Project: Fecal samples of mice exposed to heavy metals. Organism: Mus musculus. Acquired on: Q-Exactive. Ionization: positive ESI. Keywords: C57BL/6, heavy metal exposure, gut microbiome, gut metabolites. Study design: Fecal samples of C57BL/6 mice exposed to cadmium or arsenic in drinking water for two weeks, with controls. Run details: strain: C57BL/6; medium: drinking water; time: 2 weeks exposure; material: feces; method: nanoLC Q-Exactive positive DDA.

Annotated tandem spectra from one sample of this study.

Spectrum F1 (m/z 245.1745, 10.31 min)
>50%: m/z 163.1483 [C12H19+ (loss of CH6O4)], 209.1539 [C13H21O2+ (loss of 2 H2O)]
10-50%: m/z 83.0863 [C6H11+], 107.0860 [C8H11+], 121.1016 [C9H13+], 139.0757, 153.0913, 191.1435 [C13H19O+ (loss of 3 H2O)]
<10%: m/z 57.0708, 69.0707 [C5H9+], 81.0706 [C6H9+], 86.0971, 93.0705 [C7H9+], 95.0862 [C7H11+], 109.1017 [C8H13+], 119.0859 [C9H11+], 125.0601 [C7H9O2+], 135.1172 [C10H15+], 167.1071 [C10H15O2+ (loss of C3H10O2)], 173.1329 [C13H17+ (loss of H8O4)], 191.1081, 227.1644 [C13H23O3+ (loss of H2O)]
Identity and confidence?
Ion C13H25O4+, likely [M+H]+ of C13H24O4; structure open.

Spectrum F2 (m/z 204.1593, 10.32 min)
>50%: m/z 86.0971 [C5H12N+], 88.0764 [C4H10NO+], 106.0868 [C4H12NO2+ (loss of C6H10O)]
10-50%: m/z 143.1070 [C8H15O2+ (loss of C2H7NO)], 158.1179 [C8H16NO2+ (loss of C2H6O)]
<10%: m/z 70.0660 [C4H8N+], 71.0864 [C5H11+], 81.0706, 90.0556, 95.0862, 99.0811 [C6H11O+], 102.0556, 109.0653 [C7H9O+ (loss of C3H13NO2)], 123.0811, 126.0555, 132.1023 [C6H14NO2+ (loss of C4H8O)], 138.0553, 141.0914, 169.0865, 186.1496 [C10H20NO2+ (loss of H2O)], 188.0712, 204.1602 [precursor]
Which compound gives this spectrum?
The ion is C10H22NO3+. Likely class: Fatty Acyls.

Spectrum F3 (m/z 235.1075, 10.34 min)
>50%: m/z 191.0817 [C10H11N2O2+ (loss of C2H4O)], 217.0972 [C12H13N2O2+ (loss of H2O)], 235.1075 [precursor]
10-50%: m/z 189.1026 [C11H13N2O+ (loss of CH2O2)]
<10%: m/z 147.0918 [C9H11N2+ (loss of C3H4O3)], 161.1076, 173.0712, 192.0852, 207.1132, 218.1008
Best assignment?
The ion is C12H15N2O3+.

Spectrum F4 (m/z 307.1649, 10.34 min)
>50%: m/z 164.0708 [C9H10NO2+]
10-50%: m/z 138.0916 [C8H12NO+], 152.0709 [C8H10NO2+], 182.0816 [C9H12NO3+], 261.0989
<10%: m/z 72.0816, 81.0707, 91.0548, 124.0762, 126.0917 [C7H12NO+], 136.0760 [C8H10NO+], 150.0551, 164.0168, 165.0746, 170.0815, 243.0885
What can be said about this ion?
The ion is C16H23N2O4+.

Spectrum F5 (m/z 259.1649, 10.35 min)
>50%: m/z 223.1444 [C12H19N2O2+ (loss of 2 H2O)]
10-50%: m/z 154.1228 [C9H16NO+], 241.1553 [C12H21N2O3+ (loss of H2O)]
<10%: m/z 72.0815, 86.0971, 111.0444, 114.0918, 118.0866, 142.0865, 165.0913 [C10H13O2+ (loss of C2H10N2O2)], 172.1334 [C9H18NO2+ (loss of C3H5NO2)], 177.0914 [C11H13O2+ (loss of CH10N2O2)], 179.1069 [C11H15O2+ (loss of CH8N2O2)], 180.1386 [C11H18NO+ (loss of CH5NO3)], 195.1022, 198.1493 [C11H20NO2+ (loss of CH3NO2)], 205.0862, 205.1225, 207.1019, 224.1479, 225.1124, 259.1666 [precursor]
Identity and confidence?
Ion C12H23N2O4+, likely [M+H]+ of C12H22N2O4; structure open. Likely class: Fatty Acyls.

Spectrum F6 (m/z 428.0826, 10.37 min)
>50%: m/z 85.0291 [C4H5O2+], 167.0342 [C8H7O4+], 174.0402 [C6H8NO5+], 184.0371 [C8H8O5+•], 195.0294 [C9H7O5+], 228.0507 [C9H10NO6+], 410.0727 [C17H16NO11+ (loss of H2O)]
10-50%: m/z 60.0817 [C3H10N+], 110.0242 [C5H4NO2+], 118.0867 [C5H12NO2+], 128.0345 [C5H6NO3+], 156.0295 [C6H6NO4+], 166.0264 [C8H6O4+•], 182.0452 [C8H8NO4+], 183.0291 [C8H7O5+], 189.1642, 209.0451 [C10H9O5+], 237.0397 [C11H9O6+], 249.0397 [C12H9O6+], 322.0567 [C14H12NO8+], 364.0671 [C16H14NO9+ (loss of CH2O2 + H2O)], 392.0616 [C17H14NO10+ (loss of 2 H2O)]
Annotation?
Level 4: C17H18NO12+.

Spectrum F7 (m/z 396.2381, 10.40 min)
>50%: m/z 85.0291 [C4H5O2+], 162.0553 [C9H8NO2+]
10-50%: m/z 60.0817 [C3H10N+], 81.0707 [C6H9+], 93.0706 [C7H9+], 95.0498 [C6H7O+], 95.0862 [C7H11+], 121.0653 [C8H9O+], 133.0652 [C9H9O+], 147.1172 [C11H15+], 171.1172 [C13H15+], 199.1124 [C14H15O+], 217.1226 [C14H17O2+], 235.1087, 396.2393 [precursor]
<10%: m/z 72.0816 [C4H10N+], 105.0705 [C8H9+], 107.0497 [C7H7O+], 109.0654 [C7H9O+], 144.1023 [C7H14NO2+], 189.1280 [C13H17O+], 236.0382
What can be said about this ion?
CAR 14:4;O2, C21H33NO6, [M+H]+; acylcarnitine by its class-specific fragments.

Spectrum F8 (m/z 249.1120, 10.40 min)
>50%: m/z 249.1124 [precursor]
10-50%: m/z 131.0860 [C10H11+], 159.0808 [C11H11O+ (loss of C3H6O3)], 161.0965 [C11H13O+ (loss of C3H4O3)], 187.0759 [C12H11O2+ (loss of C2H6O2)], 189.0913 [C12H13O2+ (loss of C2H4O2)], 204.0796 [C12H12O3+•], 231.1017 [C14H15O3+ (loss of H2O)]
<10%: m/z 93.0706 [C7H9+], 95.0862 [C7H11+], 107.0860 [C8H11+], 121.1016 [C9H13+], 129.0703 [C10H9+], 137.0600 [C8H9O2+], 143.0861 [C11H11+], 145.0650 [C10H9O+], 157.0652 [C11H9O+ (loss of C3H8O3)], 171.0807 [C12H11O+ (loss of C2H6O3)], 173.0601 [C11H9O2+ (loss of C3H8O2)], 199.0759 [C13H11O2+ (loss of CH6O2)], 216.0785 [C13H12O3+•], 221.1175 [C13H17O3+ (loss of CO)]
What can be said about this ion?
The ion is C14H17O4+.

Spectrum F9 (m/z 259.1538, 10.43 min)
>50%: m/z 177.1278 [C12H17O+ (loss of CH6O4)], 223.1327 [C13H19O3+ (loss of 2 H2O)]
10-50%: m/z 107.0861 [C8H11+], 121.1017 [C9H13+], 123.0809 [C8H11O+], 123.1173 [C9H15+], 125.0965 [C8H13O+], 135.1172 [C10H15+], 137.0965 [C9H13O+], 139.0757 [C8H11O2+], 149.1329 [C11H17+], 159.1172 [C12H15+], 163.1121 [C11H15O+ (loss of C2H8O4)], 169.0865 [C9H13O3+ (loss of C4H10O2)], 195.1385 [C12H19O2+ (loss of CH2O2 + H2O)], 205.1229 [C13H17O2+ (loss of 3 H2O)], 241.1428
<10%: m/z 83.0499 [C5H7O+], 95.0862 [C7H11+], 119.0860 [C9H11+], 127.1122 [C8H15O+], 135.0809 [C9H11O+]
Which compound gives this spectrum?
Ion C13H23O5+, likely [M+H]+ of C13H22O5; structure open.

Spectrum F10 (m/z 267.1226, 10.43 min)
>50%: m/z 249.1124 [C14H17O4+ (loss of H2O)]
10-50%: m/z 151.0757 [C9H11O2+], 159.0807 [C11H11O+], 187.0758 [C12H11O2+ (loss of C2H8O3)], 189.0914 [C12H13O2+ (loss of C2H6O3)]
<10%: m/z 109.0653 [C7H9O+], 121.1016, 123.0809 [C8H11O+], 129.0703, 131.0859 [C10H11+], 133.1014, 157.0651, 161.0964 [C11H13O+], 171.0806 [C12H11O+ (loss of C2H8O4)], 191.1072, 193.0864 [C11H13O3+ (loss of C3H6O2)], 204.0789, 219.1021 [C13H15O3+ (loss of CH4O2)], 221.1178, 231.1016 [C14H15O3+ (loss of 2 H2O)], 231.1378, 250.1151
Annotation?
Ion C14H19O5+, likely [M+H]+ of C14H18O5; structure open.

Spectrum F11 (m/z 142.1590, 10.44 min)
>50%: m/z 55.0552 [C4H7+ (loss of C5H13N)], 69.0708 [C5H9+ (loss of C4H11N)], 83.0863 [C6H11+ (loss of C3H9N)], 97.1018 [C7H13+ (loss of C2H7N)]
10-50%: m/z 67.0551 [C5H7+ (loss of C4H13N)], 79.0550, 81.0707, 97.0654, 107.0861, 125.0965, 142.1593 [precursor]
<10%: m/z 55.0188, 57.0709 [C4H9+ (loss of C5H11N)], 59.0501, 69.0344, 71.0501, 82.0740, 83.0499, 85.0655, 96.0895, 125.0601, 125.0714
What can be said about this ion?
The ion is C9H20N+. May be an in-source fragment.

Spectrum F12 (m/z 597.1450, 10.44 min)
>50%: m/z 175.0393 [C10H7O3+], 207.0654 [C11H11O4+]
10-50%: m/z 119.0495 [C8H7O+], 147.0443 [C9H7O2+]
<10%: m/z 91.0549, 157.0400, 181.0499 [C9H9O4+], 208.0689
Annotation?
Best ion formula, uncertain: C26H29O16+. Likely class: Organooxygen compounds.

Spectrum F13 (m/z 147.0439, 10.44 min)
>50%: m/z 119.0496 [C8H7O+ (loss of CO)], 147.0444 [precursor]
10-50%: m/z 91.0549 [C7H7+ (loss of C2O2)], 123.9648
<10%: m/z 55.0552, 64.9282, 65.0394, 69.0707, 83.0862, 84.0451, 84.0815, 101.0604, 105.0705, 105.9544, 106.9051, 111.0444, 119.0856, 120.0529, 129.0702, 130.0867
Annotation?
The ion is C9H7O2+. May be an in-source fragment.

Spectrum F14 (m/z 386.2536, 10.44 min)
>50%: m/z 85.0291 [C4H5O2+], 161.1328 [C12H17+], 189.1279 [C13H17O+], 207.1384 [C13H19O2+], 386.2549 [precursor]
10-50%: m/z 60.0817 [C3H10N+], 123.0809 [C8H11O+], 144.1023 [C7H14NO2+], 147.1172 [C11H15+], 171.1172 [C13H15+], 179.1435 [C12H19O+], 309.1706 [C17H25O5+ (loss of C3H11NO)]
<10%: m/z 81.0706 [C6H9+], 95.0862 [C7H11+], 97.0654 [C6H9O+], 105.0703 [C8H9+], 111.0447 [C6H7O2+], 111.0810 [C7H11O+], 133.1016 [C10H13+], 192.0296, 225.1488 [C13H21O3+], 324.0877
Best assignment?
[M+H]+ of CAR 13:2;O2, C20H35NO6 (rule-based lipid annotation). The places of the oxygens and of any double bond are not determined.

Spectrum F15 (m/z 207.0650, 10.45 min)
>50%: m/z 175.0393 [C10H7O3+ (loss of CH4O)], 207.0655 [precursor]
10-50%: m/z 91.0548 [C7H7+], 119.0496 [C8H7O+ (loss of C3H4O3)], 121.0652 [C8H9O+ (loss of C3H2O3)], 147.0443 [C9H7O2+ (loss of C2H4O2)]
<10%: m/z 95.0861, 105.0704, 107.0861, 119.0858 [C9H11+ (loss of C2O4)], 123.0808 [C8H11O+ (loss of C3O3)], 133.1015, 147.0810, 147.1173, 157.0401, 161.0964, 161.1328, 162.0553, 179.0704 [C10H11O3+ (loss of CO)], 189.0913, 189.1275, 192.0420
Identity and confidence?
The ion is C11H11O4+. Likely class: Cinnamic acids and derivatives. May be an in-source fragment of F12.

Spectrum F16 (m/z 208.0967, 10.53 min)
>50%: m/z 120.0812 [C8H10N+ phenylalanine immonium]
10-50%: m/z 121.0651, 162.0916 [C10H12NO+ (loss of CH2O2)], 166.0865 [C9H12NO2+ (loss of C2H2O)]
<10%: m/z 71.0500, 79.0549, 93.0705, 105.0705, 107.0860, 120.0467, 121.0842, 121.1015, 131.0493 [C9H7O+ (loss of C2H7NO2)], 131.0858, 145.1015, 149.0602 [C9H9O2+ (piece *C(Cc1ccccc1)C(=O)O)], 149.0964, 153.0550, 162.0554, 163.1121, 191.1069
Best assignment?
[M+H]+ of N-acetylphenylalanine (C11H13NO3); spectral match. CC(O)=NC(Cc1ccccc1)C(=O)O. Class: Organic acids and derivatives / Carboxylic acids and derivatives.

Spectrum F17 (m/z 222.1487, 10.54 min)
>50%: m/z 176.1437 [C12H18N+ (loss of CH2O2)]
10-50%: m/z 91.0549 [C7H7+], 162.0543, 204.0659, 222.1492 [precursor]
<10%: m/z 57.0708, 69.0707, 81.0706 [C6H9+], 83.0862, 109.1015, 115.0759, 117.0704, 119.0861, 123.0810, 123.1174, 141.1280, 149.0235, 159.1173 [C12H15+ (loss of CH5NO2)], 160.1207, 163.1120, 176.0707, 177.1472
What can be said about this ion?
The ion is C13H20NO2+. Likely class: Carboxylic acids and derivatives.

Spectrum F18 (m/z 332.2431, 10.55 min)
>50%: m/z 85.0291 [C4H5O2+]
10-50%: m/z 60.0817 [C3H10N+], 142.1594 [C9H20N+], 145.0499 [C6H9O4+], 269.1907, 287.2014, 332.2447 [precursor]
<10%: m/z 86.0608, 103.0395 [C4H7O3+], 135.1172 [C10H15+], 137.0964 [C9H13O+], 144.1022, 146.0450, 153.1277 [C10H17O+], 188.1652 [C10H22NO2+], 191.1070, 241.1956, 251.1801, 255.1597 [C14H23O4+ (loss of C3H11NO)], 257.1905, 259.2063, 315.1965
Annotation?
Level 3: CAR 10:0;O | C17H33NO5 | [M+H]+.

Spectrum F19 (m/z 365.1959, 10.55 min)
>50%: m/z 255.1749 [C18H23O+], 273.1855 [C18H25O2+ (loss of C2H4O4)], 283.1700 [C19H23O2+ (loss of CH6O4)], 301.1805 [C19H25O3+ (loss of CH2O2 + H2O)]
10-50%: m/z 81.0706 [C6H9+], 93.0706 [C7H9+], 95.0862 [C7H11+], 107.0861 [C8H11+], 109.1016 [C8H13+], 119.0859 [C9H11+], 120.0813, 121.1017 [C9H13+], 135.0808 [C9H11O+], 137.0964 [C9H13O+], 145.1015 [C11H13+], 149.0964 [C10H13O+], 165.0914 [C10H13O2+], 237.1644 [C18H21+], 265.1599 [C19H21O+], 311.1651 [C20H23O3+ (loss of 3 H2O)], 329.1757 [C20H25O4+ (loss of 2 H2O)], 347.1875 [C20H27O5+ (loss of H2O)]
Which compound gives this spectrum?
Precursor ion composition C20H29O6+; no structure assigned.

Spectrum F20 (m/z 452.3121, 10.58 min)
>50%: m/z 452.3135 [precursor]
10-50%: m/z 110.0718 [C5H8N3+], 156.0772 [C6H10N3O2+], 406.3075 [C23H40N3O3+ (loss of CH2O2)]
<10%: m/z 70.0660 [C4H8N+], 81.0706 [C6H9+], 84.0815 [C5H10N+], 95.0611 [C5H7N2+], 112.0875 [C5H10N3+], 116.0712 [C5H10NO2+], 120.0812 [C8H10N+], 124.0396 [C6H6NO2+], 140.0711 [C7H10NO2+], 142.1594 [C9H20N+], 143.1630, 188.1651 [C10H22NO2+], 208.0974 [C11H14NO3+], 293.0599, 407.2970, 408.3235 [C23H42N3O3+ (loss of CO2)], 434.2958, 435.2884 [C24H39N2O5+ (loss of NH3)]
What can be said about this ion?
Ion C24H42N3O5+, likely [M+H]+ of C24H41N3O5; structure open.
Structure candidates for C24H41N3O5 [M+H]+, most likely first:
  O=C(CCCCCCCC1OC1CCCCCCCCO)NC(Cc1cnc[nH]1)C(=O)O (in silico): 11%
  O=C(O)CCCCCCCCCCCCCCCCC(=O)NC(Cc1cnc[nH]1)C(=O)O (in silico): 10%
  none of these: 79%

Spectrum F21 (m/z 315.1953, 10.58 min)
>50%: m/z 269.1905 [C19H25O+ (loss of CH2O2)]
10-50%: m/z 70.0660, 124.0761, 156.1022, 190.0504, 211.1488 [C16H19+], 234.1494, 241.1955 [C18H25+ (loss of C2H2O3)], 251.1801 [C19H23+ (loss of CH2O2 + H2O)], 297.1860 [C20H25O2+ (loss of H2O)], 315.1986 [precursor]
<10%: m/z 81.0707 [C6H9+], 93.0705 [C7H9+], 95.0861 [C7H11+], 97.0654 [C6H9O+], 119.0860 [C9H11+], 145.1015 [C11H13+], 159.1171 [C12H15+], 171.1170 [C13H15+], 181.0863 [C10H13O3+], 209.1332 [C16H17+], 223.1492 [C17H19+ (loss of C3H8O3)]
What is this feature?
Level 4: C20H27O3+.

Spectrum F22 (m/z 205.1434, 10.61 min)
>50%: m/z 81.0706 [C6H9+], 123.1173 [C9H15+ (loss of CH6O4)], 188.0347
10-50%: m/z 67.0551 [C5H7+], 95.0862 [C7H11+], 141.1277 [C9H17O+ (loss of CH2O2 + H2O)]
<10%: m/z 55.0552 [C4H7+], 69.0708, 71.0500, 79.0550, 83.0863 [C6H11+], 85.0656, 87.0448 [C4H7O2+], 97.1018, 109.1018 [C8H13+ (loss of C2H8O4)], 124.1207, 145.1016, 146.0603, 149.0235, 151.1484, 159.1175, 159.1382
Best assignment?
Ion C10H21O4+, likely [M+H]+ of C10H20O4; structure open.
Structure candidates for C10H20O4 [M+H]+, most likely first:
  2,10-dihydroxydecanoic acid, O=C(O)C(O)CCCCCCCCO: 16%
  none of these: 84%

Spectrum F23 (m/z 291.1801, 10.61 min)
>50%: m/z 173.1329 [C13H17+], 191.1436 [C13H19O+], 209.1542 [C13H21O2+ (loss of CH6O4)], 219.1385 [C14H19O2+ (loss of H8O4)], 237.1490 [C14H21O3+ (loss of 3 H2O)]
10-50%: m/z 67.0551 [C5H7+], 81.0707 [C6H9+], 93.0705 [C7H9+], 95.0862 [C7H11+], 97.0655 [C6H9O+], 107.0861 [C8H11+], 109.1017 [C8H13+], 113.0602 [C6H9O2+], 121.0653 [C8H9O+], 131.0859 [C10H11+], 135.0808 [C9H11O+], 149.1328 [C11H17+], 167.1435 [C11H19O+], 183.1174, 201.1280 [C14H17O+ (loss of H10O5)], 227.1644 [C13H23O3+ (loss of CH2O2 + H2O)], 255.1595 [C14H23O4+ (loss of 2 H2O)]
What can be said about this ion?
Ion C14H27O6+, likely [M+H]+ of C14H26O6; structure open.
Structure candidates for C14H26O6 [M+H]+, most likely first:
  O=C(O)CC(O)CCCCCCCCC(O)CC(=O)O (in silico): 7%
  none of these: 93%

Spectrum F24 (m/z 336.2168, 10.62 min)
>50%: m/z 85.0291 [C4H5O2+]
10-50%: m/z 147.1172 [C11H15+], 336.2183 [precursor]
<10%: m/z 60.0818 [C3H10N+], 81.0706, 91.0549 [C7H7+], 93.0706, 95.0862, 97.0655 [C6H9O+], 99.0446, 101.0602 [C5H9O2+], 105.0704 [C8H9+], 109.0654 [C7H9O+], 115.0758, 116.0712, 119.0860 [C9H11+], 121.1017, 133.1015 [C10H13+], 144.1023, 157.0501 [C7H9O4+], 175.1122 [C12H15O+], 277.1445 [C16H21O4+ (loss of C3H9N)]
Which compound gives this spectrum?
The ion is C19H30NO4+. Likely class: Fatty Acyls.

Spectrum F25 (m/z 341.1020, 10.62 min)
>50%: m/z 265.0862 [C17H13O3+ (loss of C2H4O3)]
10-50%: m/z 237.0912 [C16H13O2+], 291.0658 [C18H11O4+ (loss of CH6O2)], 297.1128 [C18H17O4+ (loss of CO2)], 323.0919 [C19H15O5+ (loss of H2O)]
<10%: m/z 95.0497, 109.1018, 166.1230, 205.0653, 219.0811, 222.0677, 233.0600 [C16H9O2+], 234.0678, 247.0758 [C17H11O2+ (loss of C2H6O4)], 250.0628, 263.0710 [C17H11O3+ (loss of C2H6O3)], 264.0789, 266.0916, 279.1020, 282.0892, 308.0687, 309.0762
Best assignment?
Ion C19H17O6+, likely [M+H]+ of C19H16O6; structure open.
